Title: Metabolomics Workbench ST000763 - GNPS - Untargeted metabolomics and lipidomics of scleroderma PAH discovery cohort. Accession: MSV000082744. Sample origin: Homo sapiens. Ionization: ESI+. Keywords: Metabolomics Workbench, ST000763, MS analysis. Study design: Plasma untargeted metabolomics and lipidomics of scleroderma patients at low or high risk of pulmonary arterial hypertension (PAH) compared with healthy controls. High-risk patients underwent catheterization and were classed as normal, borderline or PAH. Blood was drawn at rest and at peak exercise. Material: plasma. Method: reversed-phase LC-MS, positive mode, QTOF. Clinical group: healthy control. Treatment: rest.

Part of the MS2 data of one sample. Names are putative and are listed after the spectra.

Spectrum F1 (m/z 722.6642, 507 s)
605.6038 999 C44H77+
623.6144 322 C44H79O+
604.6005 174 C40H78NO2+
236.2372 119 C16H30N+
587.5947 82
237.2411 65
622.6161 49 C40H80NO3+
369.3506 23
575.5861 20
100.1128 20
264.2671 18
607.5654 17
254.2484 14
586.5925 12
255.2487 11
265.2702 11
101.1093 11
Spectrum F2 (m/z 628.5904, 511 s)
628.5966 999
593.5473 334 C38H73O4+
341.3055 138 C21H41O3+
327.2902 114 C20H39O3+
313.2751 23 C19H37O3+
355.3209 17 C22H43O3+
611.5770 13
610.6252 12
383.3123 10
411.3329 8
267.2620 7
264.2705 7
593.5009 7
Spectrum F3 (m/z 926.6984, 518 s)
926.6967 999 precursor
867.6238 162 C51H89NaO7P+
743.6193 25
721.6512 12
866.5791 12
351.1389 9
658.6064 9
407.1957 7 C20H33NaO5P+
827.6593 7
589.4065 7
866.5424 5
100.1121 5
Spectrum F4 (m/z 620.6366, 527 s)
620.6318 999 precursor
602.6255 203 C41H80NO+
266.2845 141 C18H36N+
354.3694 72
284.2974 28
564.3610 14
254.2809 13
555.2733 10
Spectrum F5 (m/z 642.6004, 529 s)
607.5652 999 C39H75O4+
642.6090 314 precursor
341.3040 150 C21H41O3+
625.5725 51
369.3518 24
267.2668 12
543.4865 11
Spectrum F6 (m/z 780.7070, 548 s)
577.5189 999 C37H69O4+
549.4863 413 C35H65O4+
88.1131 308
745.6245 272
521.4520 143
721.4784 131
184.0726 123 C9H12O4+•
523.4696 115 C33H63O4+
597.4834 90
763.6427 88
100.1124 83
88.0767 65
475.3300 49
507.4082 44
495.4430 38
493.4272 30
223.0463 26
727.6160 20
762.6574 20
551.5024 19
663.6714 19
575.5037 19
Spectrum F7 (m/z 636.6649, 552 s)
636.6644 999 precursor
618.6522 309 C42H84NO+
268.3003 186 C18H38N+
368.3881 64 C24H50NO+
286.3101 28 C18H40NO+
282.3126 20
296.3327 13 C20H42N+
354.3748 7
537.5331 6
634.6431 5
264.2726 5
Spectrum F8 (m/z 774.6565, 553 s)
774.6584 999 precursor
573.4868 149 C37H65O4+
453.3958 105 C28H53O4+
503.4079 47 C32H55O4+
184.0742 38
477.3914 33 C30H53O4+
479.4137 27
756.7266 27
757.6413 25
571.4689 23 C37H63O4+
585.4886 15 C38H65O4+
515.4125 14 C33H55O4+
601.5256 14
529.4235 13 C34H57O4+
517.4299 13
475.3736 12
519.4357 12
481.4243 11 C30H57O4+
535.4638 11
491.4025 11
287.2345 11
575.5159 10

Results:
F1 (722.6642): Ion formula probably C45H88NO5+. Confidence 0.57.
F2 (628.5904): diacylglycerol; DG 17:0_18:0; C38H74O5; [M+NH4]+. Branching and the place of the chain on the backbone are not determined.
F3 (926.6984): [M+Na]+ of PC O-46:6, C54H98NO7P. Confidence 0.90.
F4 (620.6366): The ion is C41H82NO2+. Class: Sphingolipids.
Chance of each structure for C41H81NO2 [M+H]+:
- CCCCCCCCCCCCCC=CC(O)C(C)NC(=O)CCCCCCCCCCCCCCCCCCCCCC (in silico): 21%
- none of these: 79%
F5 (642.6004): Ion formula probably C39H80NO5+.
F6 (780.7070): The ion is C48H94NO6+. Class: Glycerolipids.
F7 (636.6649): The ion is C42H86NO2+.
F8 (774.6565): Lipid: TG 45:4 (C48H84O6, [M+NH4]+). Only the total of carbons and double bonds is known.
